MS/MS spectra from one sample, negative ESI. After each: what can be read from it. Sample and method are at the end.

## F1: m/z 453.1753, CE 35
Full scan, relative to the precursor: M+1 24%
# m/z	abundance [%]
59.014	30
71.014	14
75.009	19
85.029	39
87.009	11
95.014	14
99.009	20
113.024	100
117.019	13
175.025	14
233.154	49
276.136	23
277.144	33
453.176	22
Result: C22H30O10, seen as [M-H]-. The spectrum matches alpha-CEHC glucuronide, O1C(Oc2c(C)c(C)c3c(c2C)CCC(C)(CCC(=O)O)O3)C(O)C(O)C(O)C1C(=O)O (MSI level 2). No standard was run, so an isomer is possible. tR 418 s.
Fragment ions: 59.014 C2H3O2- | 71.014 C3H3O2- | 75.009 C2H3O3- | 85.029 C4H5O2- | 87.009 C3H3O3- | 95.014 C5H3O2- | 99.009 C4H3O3- | 113.024 C5H5O3- | 117.019 C4H5O4- | 175.025 C6H7O6- | 233.154 C15H21O2- | 276.136 C16H20O4-• | 277.144 C16H21O4- loss of C6H8O6 | 453.176 precursor

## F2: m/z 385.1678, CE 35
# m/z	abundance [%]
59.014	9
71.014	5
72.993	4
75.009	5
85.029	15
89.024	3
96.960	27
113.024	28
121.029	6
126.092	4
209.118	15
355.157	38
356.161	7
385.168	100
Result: Likely formula C19H30O6S ([M-H]-, ion C19H29O6S-). tR 418 s.
Fragment ions: 59.014 C2H3O2- | 71.014 C3H3O2- | 72.993 C2HO3- | 75.009 C2H3O3- | 85.029 C4H5O2- | 89.024 C3H5O3- | 96.960 HO4S- | 113.024 C5H5O3- | 121.029 C7H5O2- | 209.118 C12H17O3- loss of C7H12O3S | 355.157 C18H27O5S- loss of CH2O | 385.168 precursor

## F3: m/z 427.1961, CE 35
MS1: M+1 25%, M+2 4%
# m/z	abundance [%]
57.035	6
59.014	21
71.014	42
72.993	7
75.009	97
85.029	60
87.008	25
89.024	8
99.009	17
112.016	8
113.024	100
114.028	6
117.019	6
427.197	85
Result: Likely formula C21H32O9 ([M-H]-, ion C21H31O9-). tR 420 s.
Fragment ions: 57.035 C3H5O- | 59.014 C2H3O2- | 71.014 C3H3O2- | 72.993 C2HO3- | 75.009 C2H3O3- | 85.029 C4H5O2- | 87.008 C3H3O3- | 89.024 C3H5O3- | 99.009 C4H3O3- | 113.024 C5H5O3- | 117.019 C4H5O4- | 427.197 precursor

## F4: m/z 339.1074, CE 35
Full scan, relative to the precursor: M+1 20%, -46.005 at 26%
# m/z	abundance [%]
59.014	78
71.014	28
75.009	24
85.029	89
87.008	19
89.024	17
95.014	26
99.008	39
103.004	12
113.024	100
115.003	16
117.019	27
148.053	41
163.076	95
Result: Composition C16H19O8-; not identified further. tR 419 s.
Fragment ions: 59.014 C2H3O2- | 71.014 C3H3O2- | 75.009 C2H3O3- | 85.029 C4H5O2- | 87.008 C3H3O3- | 89.024 C3H5O3- | 95.014 C5H3O2- | 99.008 C4H3O3- | 103.004 C3H3O4- | 113.024 C5H5O3- | 115.003 C4H3O4- | 117.019 C4H5O4- | 148.053 C9H8O2-• | 163.076 C10H11O2- loss of C6H8O6

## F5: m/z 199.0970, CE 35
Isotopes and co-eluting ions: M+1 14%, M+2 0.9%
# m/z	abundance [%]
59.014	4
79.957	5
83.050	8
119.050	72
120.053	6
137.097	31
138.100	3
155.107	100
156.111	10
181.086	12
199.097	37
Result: Composition C10H15O4-; not identified further. tR 418 s.
Fragment ions: 83.050 C5H7O- loss of C5H8O3 | 119.050 C8H7O- loss of C2H8O3 | 137.097 C9H13O- loss of CH2O3 | 155.107 C9H15O2- loss of CO2 | 181.086 C10H13O3- loss of H2O | 199.097 precursor

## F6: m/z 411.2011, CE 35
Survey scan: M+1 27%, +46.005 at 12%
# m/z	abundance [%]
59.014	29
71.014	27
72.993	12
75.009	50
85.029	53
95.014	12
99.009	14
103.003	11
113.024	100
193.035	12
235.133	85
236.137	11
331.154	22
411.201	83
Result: Likely formula C21H32O8 ([M-H]-, ion C21H31O8-). tR 419 s.
Fragment ions: 59.014 C2H3O2- | 71.014 C3H3O2- | 72.993 C2HO3- | 75.009 C2H3O3- | 85.029 C4H5O2- | 95.014 C5H3O2- | 99.009 C4H3O3- | 103.003 C3H3O4- | 113.024 C5H5O3- | 193.035 C6H9O7- | 235.133 C14H19O3- loss of C7H12O5 | 331.154 C19H23O5- loss of C2H8O3 | 411.201 precursor

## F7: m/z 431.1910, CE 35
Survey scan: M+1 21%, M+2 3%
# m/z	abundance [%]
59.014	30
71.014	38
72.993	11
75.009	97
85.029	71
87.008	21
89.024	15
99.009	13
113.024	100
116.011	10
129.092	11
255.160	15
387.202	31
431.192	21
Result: Likely formula C20H32O10 ([M-H]-, ion C20H31O10-). tR 418 s.
Fragment ions: 59.014 C2H3O2- | 71.014 C3H3O2- | 72.993 C2HO3- | 75.009 C2H3O3- | 85.029 C4H5O2- | 87.008 C3H3O3- | 89.024 C3H5O3- | 99.009 C4H3O3- | 113.024 C5H5O3- | 129.092 C7H13O2- | 255.160 C14H23O4- loss of C6H8O6 | 387.202 C19H31O8- loss of CO2 | 431.192 precursor

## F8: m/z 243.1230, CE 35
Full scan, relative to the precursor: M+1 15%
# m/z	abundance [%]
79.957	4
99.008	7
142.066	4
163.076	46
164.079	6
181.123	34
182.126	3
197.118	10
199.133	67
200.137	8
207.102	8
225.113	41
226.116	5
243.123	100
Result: Composition C12H19O5-; not identified further. tR 419 s.
Fragment ions: 99.008 C4H3O3- loss of C8H16O2 | 163.076 C10H11O2- loss of C2H8O3 | 181.123 C11H17O2- loss of CH2O3 | 197.118 C11H17O3- loss of CH2O2 | 199.133 C11H19O3- loss of CO2 | 207.102 C12H15O3- loss of 2 H2O | 225.113 C12H17O4- loss of H2O | 243.123 precursor

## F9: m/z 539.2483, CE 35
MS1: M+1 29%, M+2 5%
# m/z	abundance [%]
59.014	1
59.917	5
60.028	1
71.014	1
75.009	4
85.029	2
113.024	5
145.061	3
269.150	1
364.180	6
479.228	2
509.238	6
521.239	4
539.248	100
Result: Composition C27H39O11-; not identified further. Likely class: Steroids and steroid derivatives. tR 420 s.
Fragment ions: 59.014 C2H3O2- | 71.014 C3H3O2- | 75.009 C2H3O3- | 85.029 C4H5O2- | 113.024 C5H5O3- | 479.228 C25H35O9- loss of C2H4O2 | 509.238 C26H37O10- loss of CH2O | 521.239 C27H37O10- loss of H2O | 539.248 precursor

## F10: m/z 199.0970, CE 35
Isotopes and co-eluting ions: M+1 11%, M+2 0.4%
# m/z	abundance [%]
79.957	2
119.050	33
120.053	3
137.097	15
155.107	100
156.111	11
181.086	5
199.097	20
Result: Composition C10H15O4-; not identified further. tR 420 s.
Fragment ions: 119.050 C8H7O- loss of C2H8O3 | 137.097 C9H13O- loss of CH2O3 | 155.107 C9H15O2- loss of CO2 | 181.086 C10H13O3- loss of H2O | 199.097 precursor

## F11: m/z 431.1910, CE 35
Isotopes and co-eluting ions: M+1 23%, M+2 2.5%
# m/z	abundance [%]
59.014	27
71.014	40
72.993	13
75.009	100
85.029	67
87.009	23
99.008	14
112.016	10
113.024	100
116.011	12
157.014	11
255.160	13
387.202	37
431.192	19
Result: Likely formula C20H32O10 ([M-H]-, ion C20H31O10-). tR 420 s.
Fragment ions: 59.014 C2H3O2- | 71.014 C3H3O2- | 72.993 C2HO3- | 75.009 C2H3O3- | 85.029 C4H5O2- | 87.009 C3H3O3- | 99.008 C4H3O3- | 112.016 C5H4O3-• | 113.024 C5H5O3- | 157.014 C6H5O5- | 255.160 C14H23O4- loss of C6H8O6 | 387.202 C19H31O8- loss of CO2 | 431.192 precursor

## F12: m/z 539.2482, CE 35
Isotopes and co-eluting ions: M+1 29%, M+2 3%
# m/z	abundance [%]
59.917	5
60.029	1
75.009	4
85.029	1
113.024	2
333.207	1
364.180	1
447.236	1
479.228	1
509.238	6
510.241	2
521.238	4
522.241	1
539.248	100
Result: Composition C27H39O11-; not identified further. tR 419 s.
Fragment ions: 75.009 C2H3O3- | 85.029 C4H5O2- | 113.024 C5H5O3- | 447.236 C25H35O7- loss of C2H4O4 | 479.228 C25H35O9- loss of C2H4O2 | 509.238 C26H37O10- loss of CH2O | 521.238 C27H37O10- loss of H2O | 539.248 precursor

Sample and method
Mass spectrometer: Thermo Orbitrap Exploris 480
Run type: pooled QC
Sample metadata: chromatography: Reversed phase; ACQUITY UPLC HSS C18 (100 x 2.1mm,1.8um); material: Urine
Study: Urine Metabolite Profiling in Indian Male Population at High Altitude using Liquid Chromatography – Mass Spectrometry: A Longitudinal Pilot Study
